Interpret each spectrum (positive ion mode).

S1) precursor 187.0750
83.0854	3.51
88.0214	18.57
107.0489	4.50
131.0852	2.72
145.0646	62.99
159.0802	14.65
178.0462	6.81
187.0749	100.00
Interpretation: The ion is C12H11O2+. (p = 0.99). Observed at 10.8 min.
Peaks:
- 107.0489: C7H7O+ (C5H4O lost)
- 131.0852: C10H11+ (C2O2 lost)
- 145.0646: C10H9O+ (C2H2O lost)
- 159.0802: C11H11O+ (CO lost)
- 187.0749: C12H11O2+ (precursor)

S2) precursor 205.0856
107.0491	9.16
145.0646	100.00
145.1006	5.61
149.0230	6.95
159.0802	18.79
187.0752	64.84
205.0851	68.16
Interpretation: The ion is C12H13O3+. (p = 1.00). Observed at 10.8 min.
Peaks:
- 107.0491: C7H7O+ (C5H6O2 lost)
- 145.0646: C10H9O+ (C2H4O2 lost)
- 149.0230: C8H5O3+ (C4H8 lost)
- 159.0802: C11H11O+ (CH2O2 lost)
- 187.0752: C12H11O2+ (H2O lost)
- 205.0851: C12H13O3+ (precursor)

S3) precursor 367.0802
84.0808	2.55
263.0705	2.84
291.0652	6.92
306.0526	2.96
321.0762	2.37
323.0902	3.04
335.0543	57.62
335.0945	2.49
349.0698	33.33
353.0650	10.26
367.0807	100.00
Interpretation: The ion is C20H15O7+. (p = 1.00). Observed at 10.8 min.
Peaks:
- 263.0705: C17H11O3+
- 291.0652: C18H11O4+ (C2H4O3 lost)
- 321.0762: C19H13O5+ (CH2O2 lost)
- 323.0902: C19H15O5+ (CO2 lost)
- 335.0543: C19H11O6+ (CH4O lost)
- 349.0698: C20H13O6+ (H2O lost)
- 353.0650: C19H13O7+ (CH2 lost)
- 367.0807: C20H15O7+ (precursor)

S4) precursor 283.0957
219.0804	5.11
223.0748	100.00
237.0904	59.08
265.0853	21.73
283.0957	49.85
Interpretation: The ion is C17H15O4+. (p = 1.00). Observed at 10.9 min.
Peaks:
- 219.0804: C16H11O+ (CH2O2 + H2O lost)
- 223.0748: C15H11O2+ (C2H4O2 lost)
- 237.0904: C16H13O2+ (CH2O2 lost)
- 265.0853: C17H13O3+ (H2O lost)
- 283.0957: C17H15O4+ (precursor)

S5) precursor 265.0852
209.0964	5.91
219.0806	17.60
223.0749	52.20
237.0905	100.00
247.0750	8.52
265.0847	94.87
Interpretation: The ion is C17H13O3+. Likely class: Naphthalenes. (p = 1.00). Observed at 10.9 min.
Peaks:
- 209.0964: C15H13O+ (C2O2 lost)
- 219.0806: C16H11O+ (CH2O2 lost)
- 223.0749: C15H11O2+ (C2H2O lost)
- 237.0905: C16H13O2+ (CO lost)
- 247.0750: C17H11O2+ (H2O lost)
- 265.0847: C17H13O3+ (precursor)

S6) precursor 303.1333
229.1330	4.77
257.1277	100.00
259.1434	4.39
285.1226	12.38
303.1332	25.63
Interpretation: The ion is C16H19N2O4+. (p = 1.00). Observed at 10.9 min.
Peaks:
- 229.1330: C14H17N2O+ (C2H2O3 lost)
- 257.1277: C15H17N2O2+ (CH2O2 lost)
- 259.1434: C15H19N2O2+ (CO2 lost)
- 285.1226: C16H17N2O3+ (H2O lost)
- 303.1332: C16H19N2O4+ (precursor)

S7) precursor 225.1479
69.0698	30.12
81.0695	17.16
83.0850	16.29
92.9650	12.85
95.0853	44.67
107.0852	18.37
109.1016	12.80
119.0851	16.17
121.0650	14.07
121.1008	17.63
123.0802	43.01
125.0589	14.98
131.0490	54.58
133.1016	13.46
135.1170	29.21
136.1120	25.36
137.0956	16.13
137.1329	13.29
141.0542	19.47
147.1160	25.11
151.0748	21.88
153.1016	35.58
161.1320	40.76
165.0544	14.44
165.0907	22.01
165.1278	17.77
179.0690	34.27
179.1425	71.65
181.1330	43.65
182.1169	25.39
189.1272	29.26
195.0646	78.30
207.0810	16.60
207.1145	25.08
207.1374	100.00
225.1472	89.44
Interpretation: The ion is C13H21O3+. (p = 0.99). Observed at 10.9 min.
Chance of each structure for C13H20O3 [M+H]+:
- Cadopherone A, CCC(C)C1=C2C(=O)OC(C)C(C)C2CO1 0.14
- Cadopherone D, CCC(C)C1=C2C(=O)OCC2C(C)C(C)O1 0.13
- something else 0.73
Peaks:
- 69.0698: C5H9+
- 81.0695: C6H9+
- 83.0850: C6H11+
- 95.0853: C7H11+
- 107.0852: C8H11+
- 109.1016: C8H13+
- 119.0851: C9H11+
- 121.0650: C8H9O+
- 121.1008: C9H13+
- 123.0802: C8H11O+
- 125.0589: C7H9O2+
- 133.1016: C10H13+ (C3H8O3 lost)
- 135.1170: C10H15+ (C3H6O3 lost)
- 137.0956: C9H13O+ (C4H8O2 lost)
- 137.1329: C10H17+ (C3H4O3 lost)
- 141.0542: C7H9O3+ (C6H12 lost)
- 147.1160: C11H15+ (C2H6O3 lost)
- 151.0748: C9H11O2+ (C4H10O lost)
- 161.1320: C12H17+ (CH2O2 + H2O lost)
- 165.0907: C10H13O2+ (C3H8O lost)
- 165.1278: C11H17O+ (C2H4O2 lost)
- 179.1425: C12H19O+ (CH2O2 lost)
- 189.1272: C13H17O+ (2 H2O lost)
- 207.1374: C13H19O2+ (H2O lost)
- 225.1472: C13H21O3+ (precursor)

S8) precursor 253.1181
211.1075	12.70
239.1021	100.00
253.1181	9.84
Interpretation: Ion C12H17N2O4+, likely [M+H]+ of C12H16N2O4; structure open. (p = 0.84). Observed at 11.0 min.
Peaks:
- 211.1075: C10H15N2O3+ (C2H2O lost)
- 239.1021: C11H15N2O4+ (CH2 lost)
- 253.1181: C12H17N2O4+ (precursor)

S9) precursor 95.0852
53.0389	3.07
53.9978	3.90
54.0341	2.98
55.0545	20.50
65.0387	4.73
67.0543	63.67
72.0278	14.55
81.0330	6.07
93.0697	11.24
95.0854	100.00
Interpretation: The ion is C7H11+. (p = 1.00). Observed at 11.0 min.
Peaks:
- 53.0389: C4H5+ (C3H6 lost)
- 55.0545: C4H7+ (C3H4 lost)
- 65.0387: C5H5+ (C2H6 lost)
- 67.0543: C5H7+ (C2H4 lost)
- 95.0854: C7H11+ (precursor)

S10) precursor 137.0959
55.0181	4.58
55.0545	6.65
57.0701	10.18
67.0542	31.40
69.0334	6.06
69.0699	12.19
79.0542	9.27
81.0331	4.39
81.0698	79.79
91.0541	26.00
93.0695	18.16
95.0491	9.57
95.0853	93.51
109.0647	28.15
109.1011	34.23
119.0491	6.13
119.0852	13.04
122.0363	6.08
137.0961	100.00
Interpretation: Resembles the [M+H]+ spectrum of Myrtenal (CC1(C)C2CC=C(C=O)C1C2, m/z 151.1117); the precursor differs by -CH2. (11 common, 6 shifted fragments) So [M+H]+ of C9H12O. Most simply one CH2 fewer (demethylated form or lower homolog), position undetermined. The link is tentative. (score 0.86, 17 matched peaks). Observed at 11.0 min.
Peaks:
- 55.0181: C3H3O+ (C6H10 lost)
- 55.0545: C4H7+ (C5H6O lost)
- 57.0701: C4H9+ (C5H4O lost)
- 67.0542: C5H7+ (C4H6O lost)
- 69.0334: C4H5O+ (C5H8 lost)
- 69.0699: C5H9+ (C4H4O lost)
- 79.0542: C6H7+ (C3H6O lost)
- 81.0331: C5H5O+ (C4H8 lost)
- 81.0698: C6H9+ (C3H4O lost)
- 91.0541: C7H7+ (C2H6O lost)
- 93.0695: C7H9+ (C2H4O lost)
- 95.0491: C6H7O+ (C3H6 lost)
- 95.0853: C7H11+ (C2H2O lost)
- 109.0647: C7H9O+ (C2H4 lost)
- 109.1011: C8H13+ (CO lost)
- 119.0852: C9H11+ (H2O lost)
- 137.0961: C9H13O+ (precursor)

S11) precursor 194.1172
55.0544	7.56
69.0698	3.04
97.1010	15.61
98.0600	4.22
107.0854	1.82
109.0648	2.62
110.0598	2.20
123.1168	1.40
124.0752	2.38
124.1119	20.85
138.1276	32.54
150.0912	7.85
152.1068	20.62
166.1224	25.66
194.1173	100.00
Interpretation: Level 3: related to the [M+H-H2O]+ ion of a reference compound, CC1(C)C2CCC1(C(=O)O)C(=O)C2, with +CH3N (+29.0265 Da). 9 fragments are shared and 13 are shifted. That gives C11H16NO2+. The scaffold is a hypothesis. Observed at 11.0 min.
Peaks:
- 55.0544: C4H7+
- 69.0698: C5H9+
- 97.1010: C7H13+ (C4H3NO2 lost)
- 98.0600: C5H8NO+ (C6H8O lost)
- 107.0854: C8H11+ (C3H5NO2 lost)
- 109.0648: C7H9O+ (C4H7NO lost)
- 110.0598: C6H8NO+ (C5H8O lost)
- 124.0752: C7H10NO+ (C4H6O lost)
- 124.1119: C8H14N+ (C3H2O2 lost)
- 138.1276: C9H16N+ (C2O2 lost)
- 150.0912: C9H12NO+ (C2H4O lost)
- 152.1068: C9H14NO+ (C2H2O lost)
- 166.1224: C10H16NO+ (CO lost)
- 194.1173: C11H16NO2+ (precursor)

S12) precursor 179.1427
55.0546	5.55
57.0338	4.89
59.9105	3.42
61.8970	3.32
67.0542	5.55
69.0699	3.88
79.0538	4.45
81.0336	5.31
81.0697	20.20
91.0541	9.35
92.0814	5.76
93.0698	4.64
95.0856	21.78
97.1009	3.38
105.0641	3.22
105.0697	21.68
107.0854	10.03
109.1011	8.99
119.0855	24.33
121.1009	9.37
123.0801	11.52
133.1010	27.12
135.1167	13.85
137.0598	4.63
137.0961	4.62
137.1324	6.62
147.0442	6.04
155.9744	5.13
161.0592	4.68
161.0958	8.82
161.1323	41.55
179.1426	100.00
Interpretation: The ion is C12H19O+. (p = 1.00) Co-elutes with S7, which gives this ion as a fragment: possibly formed in the source. Observed at 11.0 min.
Peaks:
- 55.0546: C4H7+
- 57.0338: C3H5O+
- 67.0542: C5H7+
- 69.0699: C5H9+
- 79.0538: C6H7+
- 81.0336: C5H5O+ (C7H14 lost)
- 81.0697: C6H9+ (C6H10O lost)
- 91.0541: C7H7+ (C5H12O lost)
- 93.0698: C7H9+ (C5H10O lost)
- 95.0856: C7H11+ (C5H8O lost)
- 97.1009: C7H13+ (C5H6O lost)
- 105.0697: C8H9+ (C4H10O lost)
- 107.0854: C8H11+ (C4H8O lost)
- 109.1011: C8H13+ (C4H6O lost)
- 119.0855: C9H11+ (C3H8O lost)
- 121.1009: C9H13+ (C3H6O lost)
- 123.0801: C8H11O+ (C4H8 lost)
- 133.1010: C10H13+ (C2H6O lost)
- 135.1167: C10H15+ (C2H4O lost)
- 137.0961: C9H13O+ (C3H6 lost)
- 137.1324: C10H17+ (C2H2O lost)
- 161.1323: C12H17+ (H2O lost)
- 179.1426: C12H19O+ (precursor)

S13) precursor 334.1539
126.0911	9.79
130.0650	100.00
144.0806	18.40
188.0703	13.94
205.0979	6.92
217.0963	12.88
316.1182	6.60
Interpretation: C20H19N3O2, [M+H]+, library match (level 2). SMILES O=C(O)C(Cc1c[nH]c2ccccc12)NCc1c[nH]c2ccccc12. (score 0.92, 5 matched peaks). Observed at 11.0 min.
Peaks:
- 130.0650: C9H8N+ indolylmethyl (quinolinium)
- 144.0806: C10H10N+
- 188.0703: C11H10NO2+
- 217.0963: C12H13N2O2+

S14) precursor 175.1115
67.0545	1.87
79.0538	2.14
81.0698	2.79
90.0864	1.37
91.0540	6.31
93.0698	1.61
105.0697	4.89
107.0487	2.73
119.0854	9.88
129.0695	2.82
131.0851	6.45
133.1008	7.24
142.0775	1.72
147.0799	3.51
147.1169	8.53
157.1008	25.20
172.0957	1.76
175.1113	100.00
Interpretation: The ion is C12H15O+. Possibly formed in the source. (p = 1.00). Observed at 11.0 min.
Peaks:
- 67.0545: C5H7+
- 79.0538: C6H7+ (C6H8O lost)
- 81.0698: C6H9+ (C6H6O lost)
- 91.0540: C7H7+ (C5H8O lost)
- 93.0698: C7H9+ (C5H6O lost)
- 105.0697: C8H9+ (C4H6O lost)
- 107.0487: C7H7O+ (C5H8 lost)
- 119.0854: C9H11+ (C3H4O lost)
- 129.0695: C10H9+ (C2H6O lost)
- 131.0851: C10H11+ (C2H4O lost)
- 133.1008: C10H13+ (C2H2O lost)
- 147.0799: C10H11O+ (C2H4 lost)
- 147.1169: C11H15+ (CO lost)
- 157.1008: C12H13+ (H2O lost)
- 175.1113: C12H15O+ (precursor)

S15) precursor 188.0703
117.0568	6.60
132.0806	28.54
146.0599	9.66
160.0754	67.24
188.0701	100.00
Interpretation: The ion is C11H10NO2+. (p = 1.00). Observed at 11.1 min.
Peaks:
- 132.0806: C9H10N+ (C2O2 lost)
- 146.0599: C9H8NO+ (C2H2O lost)
- 160.0754: C10H10NO+ (CO lost)
- 188.0701: C11H10NO2+ (precursor)

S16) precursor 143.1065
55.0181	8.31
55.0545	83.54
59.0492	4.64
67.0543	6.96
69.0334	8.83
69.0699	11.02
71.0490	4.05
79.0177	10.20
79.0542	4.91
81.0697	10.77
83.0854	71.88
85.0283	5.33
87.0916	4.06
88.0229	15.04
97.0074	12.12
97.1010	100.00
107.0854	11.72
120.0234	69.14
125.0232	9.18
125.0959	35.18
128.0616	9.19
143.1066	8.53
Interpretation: Ion C8H15O2+, likely [M+H]+ of C8H14O2; structure open. (p = 0.72). Observed at 11.1 min.
Chance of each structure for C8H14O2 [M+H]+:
- CCCC1CCCC(=O)O1 0.07
- gamma-Octanolactone, CCCCC1CCC(=O)O1 0.04
- something else 0.89
Peaks:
- 55.0181: C3H3O+ (C5H12O lost)
- 55.0545: C4H7+ (C4H8O2 lost)
- 59.0492: C3H7O+ (C5H8O lost)
- 67.0543: C5H7+ (C3H8O2 lost)
- 69.0334: C4H5O+ (C4H10O lost)
- 69.0699: C5H9+ (C3H6O2 lost)
- 71.0490: C4H7O+ (C4H8O lost)
- 79.0542: C6H7+ (C2H8O2 lost)
- 81.0697: C6H9+ (C2H6O2 lost)
- 83.0854: C6H11+ (C2H4O2 lost)
- 85.0283: C4H5O2+ (C4H10 lost)
- 97.1010: C7H13+ (CH2O2 lost)
- 107.0854: C8H11+ (2 H2O lost)
- 125.0959: C8H13O+ (H2O lost)
- 143.1066: C8H15O2+ (precursor)

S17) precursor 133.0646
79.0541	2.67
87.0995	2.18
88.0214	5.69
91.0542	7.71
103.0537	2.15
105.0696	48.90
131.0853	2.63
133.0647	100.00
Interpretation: The ion is C9H9O+. (p = 1.00). Observed at 11.2 min.
Peaks:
- 79.0541: C6H7+ (C3H2O lost)
- 91.0542: C7H7+ (C2H2O lost)
- 103.0537: C8H7+ (CH2O lost)
- 105.0696: C8H9+ (CO lost)
- 133.0647: C9H9O+ (precursor)

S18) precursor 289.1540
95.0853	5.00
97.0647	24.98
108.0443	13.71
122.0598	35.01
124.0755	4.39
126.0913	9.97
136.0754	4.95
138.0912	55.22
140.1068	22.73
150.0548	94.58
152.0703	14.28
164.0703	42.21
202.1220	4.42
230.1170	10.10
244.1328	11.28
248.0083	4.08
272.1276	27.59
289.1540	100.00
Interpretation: The ion is C16H21N2O3+. (p = 0.99). Observed at 11.2 min.
Peaks:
- 95.0853: C7H11+
- 97.0647: C6H9O+
- 108.0443: C6H6NO+
- 122.0598: C7H8NO+
- 124.0755: C7H10NO+
- 126.0913: C7H12NO+
- 136.0754: C8H10NO+
- 138.0912: C8H12NO+
- 140.1068: C8H14NO+
- 150.0548: C8H8NO2+
- 152.0703: C8H10NO2+
- 164.0703: C9H10NO2+
- 202.1220: C13H16NO+ (C3H5NO2 lost)
- 230.1170: C14H16NO2+ (C2H5NO lost)
- 244.1328: C15H18NO2+ (CH3NO lost)
- 272.1276: C16H18NO3+ (NH3 lost)
- 289.1540: C16H21N2O3+ (precursor)

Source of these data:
Species: Homo sapiens
Sample metadata: extract: wet; method: LC-MS/MS positive, data-dependent MS2 setting IE2; material: stool; treatment: omnivore diet
Title: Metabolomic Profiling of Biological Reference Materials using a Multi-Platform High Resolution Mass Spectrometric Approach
Keywords: Metabolomics, Biofluid
